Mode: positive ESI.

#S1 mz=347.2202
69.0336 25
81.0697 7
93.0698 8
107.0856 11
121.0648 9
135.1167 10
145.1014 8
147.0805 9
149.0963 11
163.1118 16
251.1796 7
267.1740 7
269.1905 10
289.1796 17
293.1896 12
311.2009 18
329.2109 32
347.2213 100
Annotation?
Likely formula C21H30O4 ([M+H]+, ion C21H31O4+). Class: Steroids and steroid derivatives. Estimated probability 0.86. RT = 301 s.
Candidates, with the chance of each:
- 0.34 Corticosterone, CC12CCC(=O)C=C1CCC1C2C(O)CC2(C)C(C(=O)CO)CCC12 as [M+H]+
- 0.12 17alpha-hydroxy-5alpha-pregnan-3,11,20-trione, CC(=O)C1(O)CCC2C3CCC4CC(=O)CCC4(C)C3C(=O)CC21C as [M+H]+
- 0.06 CC(=O)C1CCC2C3CC=C4CCC(O)C(O)C4(C)C3C(=O)CC12C as [M+H]+
- 0.05 Tetrahydrocortisone, CC12CCC(O)CC1CCC1C2C(=O)CC2(C)C1CCC2(O)C(=O)CO as [M+H-H2O]+
- 0.04 CC(=O)C1(O)CCC2C3C(=O)C=C4CC(O)CCC4(C)C3CCC21C as [M+H]+
- 0.39 other

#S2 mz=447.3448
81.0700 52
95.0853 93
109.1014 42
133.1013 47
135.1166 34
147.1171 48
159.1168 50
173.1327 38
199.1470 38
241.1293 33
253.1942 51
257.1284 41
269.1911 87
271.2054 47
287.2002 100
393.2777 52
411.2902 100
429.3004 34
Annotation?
Ion formula C28H47O4+; adduct and structure open. Class: Steroids and steroid derivatives. Estimated probability 0.94. RT = 301 s.
Candidates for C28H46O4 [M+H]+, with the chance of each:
- 0.07 ergosta-7,22-diene-3beta,5alpha,6beta,9alpha-tetrol, CC(C)C(C)C=CC(C)C1CCC2C3=CC(O)C4(O)CC(O)CCC4(C)C3(O)CCC21C
- 0.03 C=C(CCC(C)C1CCC2C3CC(=O)C4(O)CC(O)CC(O)C4(C)C3CCC12C)C(C)C
- 0.90 other

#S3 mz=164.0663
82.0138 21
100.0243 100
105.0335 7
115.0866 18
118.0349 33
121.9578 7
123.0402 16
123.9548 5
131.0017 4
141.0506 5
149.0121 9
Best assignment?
No annotation. RT = 302 s

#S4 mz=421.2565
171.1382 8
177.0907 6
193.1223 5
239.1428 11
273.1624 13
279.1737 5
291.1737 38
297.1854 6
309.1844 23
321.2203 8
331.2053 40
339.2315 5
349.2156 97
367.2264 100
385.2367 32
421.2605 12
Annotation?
Ion formula C24H37O6+; adduct and structure open. Class: Steroids and steroid derivatives. Estimated probability 0.98. RT = 304 s

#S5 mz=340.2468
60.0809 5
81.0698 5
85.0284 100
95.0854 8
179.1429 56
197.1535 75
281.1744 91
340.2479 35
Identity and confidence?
acylcarnitine; CAR 12:2; C19H33NO4; [M+H]+. RT = 304 s

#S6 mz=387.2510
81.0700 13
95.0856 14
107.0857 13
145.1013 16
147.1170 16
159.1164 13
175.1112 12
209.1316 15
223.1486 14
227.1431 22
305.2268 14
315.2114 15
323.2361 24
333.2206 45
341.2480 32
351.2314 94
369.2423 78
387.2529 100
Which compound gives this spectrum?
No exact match. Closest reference: Dehydrocholic acid, CC(CCC(=O)O)C1CCC2C3C(=O)CC4CC(=O)CCC4(C)C3CC(=O)C12C ([M+H-H2O]+ 385.2373), shifted by +2.0157 (+H2). That gives C24H35O4+. The formula is firmer than the structure. RT = 306 s

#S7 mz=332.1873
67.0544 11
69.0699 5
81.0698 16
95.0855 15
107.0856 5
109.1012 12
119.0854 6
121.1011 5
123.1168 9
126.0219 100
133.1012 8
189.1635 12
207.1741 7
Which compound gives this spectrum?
Level 3: related to FA 18:2 amide of taurine, with -C4H8 (-56.0626 Da). Likely C16H29NO4S, observed as [M+H]+. Most simply C4H8 fewer (shorter chain), position undetermined. RT = 306 s

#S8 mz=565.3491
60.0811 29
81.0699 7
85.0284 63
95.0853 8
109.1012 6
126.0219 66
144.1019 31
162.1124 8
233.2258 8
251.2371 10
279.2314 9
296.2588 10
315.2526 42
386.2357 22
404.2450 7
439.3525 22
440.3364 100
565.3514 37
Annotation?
Likely formula C27H52N2O8S ([M+H]+, ion C27H53N2O8S+). Class: Fatty Acyls. Estimated probability 0.92. RT = 307 s.
Candidates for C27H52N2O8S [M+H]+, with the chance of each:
- 0.22 C[N+](C)(C)CC(CC(=O)[O-])OC(=O)CCCCCCCCCCCCCCCCC(=O)NCCS(=O)(=O)O (in silico)
- 0.78 other

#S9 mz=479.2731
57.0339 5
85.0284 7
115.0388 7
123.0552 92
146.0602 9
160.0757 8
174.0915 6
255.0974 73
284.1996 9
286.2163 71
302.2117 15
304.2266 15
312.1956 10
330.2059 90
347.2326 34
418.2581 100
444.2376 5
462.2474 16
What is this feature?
Ion formula C25H39N2O7+; adduct and structure open. Estimated probability 0.92. RT = 307 s

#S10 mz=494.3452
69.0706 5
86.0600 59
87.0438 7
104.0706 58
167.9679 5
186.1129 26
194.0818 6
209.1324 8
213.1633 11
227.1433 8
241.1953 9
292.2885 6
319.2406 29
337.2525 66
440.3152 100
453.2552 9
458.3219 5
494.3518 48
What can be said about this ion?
Likely formula C28H47NO6 ([M+H]+, ion C28H48NO6+). Class: Steroids and steroid derivatives. Estimated probability 0.97. RT = 308 s.
Candidates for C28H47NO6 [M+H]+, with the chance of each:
- 0.05 CCOC(=O)CNC(=O)CCC(C)C1CCC2C3C(O)CC4CC(O)CCC4(C)C3CC(O)C12C
- 0.05 CC(CCC(=O)NCCCC(=O)O)C1CCC2C3C(O)CC4CC(O)CCC4(C)C3CC(O)C12C (in silico)
- 0.90 other

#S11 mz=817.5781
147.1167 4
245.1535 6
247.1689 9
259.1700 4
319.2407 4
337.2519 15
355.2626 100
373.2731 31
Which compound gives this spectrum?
Ion formula C48H81O10+; adduct and structure open. Class: Steroids and steroid derivatives. Estimated probability 1.00. RT = 308 s.
Candidates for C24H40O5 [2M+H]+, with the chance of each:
- 0.30 cholic acid, CC(CCC(=O)O)C1CCC2C3C(O)CC4CC(O)CCC4(C)C3CC(O)C12C
- 0.70 other

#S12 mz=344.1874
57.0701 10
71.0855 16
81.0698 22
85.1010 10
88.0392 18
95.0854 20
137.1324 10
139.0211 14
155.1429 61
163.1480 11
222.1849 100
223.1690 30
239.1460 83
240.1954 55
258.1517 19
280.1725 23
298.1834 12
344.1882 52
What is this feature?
Likely formula C17H29NO4S ([M+H]+, ion C17H30NO4S+). Class: Carboxylic acids and derivatives. Estimated probability 0.78. RT = 308 s

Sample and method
Source: Panthera tigris
Acquired on: Q Exactive
Sample metadata: method: LC-MS/MS, Q Exactive, DDA; material: feces; extract: 50% methanol
Dataset: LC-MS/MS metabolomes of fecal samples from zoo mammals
